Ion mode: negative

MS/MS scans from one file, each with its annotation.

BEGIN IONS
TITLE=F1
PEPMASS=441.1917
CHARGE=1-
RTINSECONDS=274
113.0244 5 C5H5O3-
125.0610 5 C7H9O2-
133.0661 5 C9H9O-
151.0770 5 C9H11O2-
195.0663 9 C10H11O4-
213.0925 14 C14H13O2-
353.2087 9
397.2009 9
441.1923 100 C25H29O7- (precursor)
END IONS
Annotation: Ion formula C25H29O7-; adduct and structure open. (p = 1.00)

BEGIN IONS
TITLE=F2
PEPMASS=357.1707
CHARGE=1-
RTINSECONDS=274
109.0660 13 C7H9O-
117.0194 18 C4H5O4-
151.0766 26 C9H11O2-
195.0664 100 C10H11O4-
213.1652 13 C16H21-
357.1701 56 C21H25O5- (precursor)
END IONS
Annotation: Ion formula C21H25O5-; adduct and structure open. (p = 1.00)

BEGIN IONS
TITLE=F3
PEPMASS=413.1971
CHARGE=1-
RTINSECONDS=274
87.0090 1 C3H3O3-
113.0245 1 C5H5O3-
123.0452 3 C7H7O2-
309.1860 1 C21H25O2-
353.1753 2 C22H25O4-
369.1686 1
369.2130 4
371.1870 5 C22H27O5-
395.1856 2 C24H27O5-
413.1977 100 C24H29O6- (precursor)
END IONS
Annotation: Ion formula C24H29O6-; adduct and structure open. (p = 0.99)
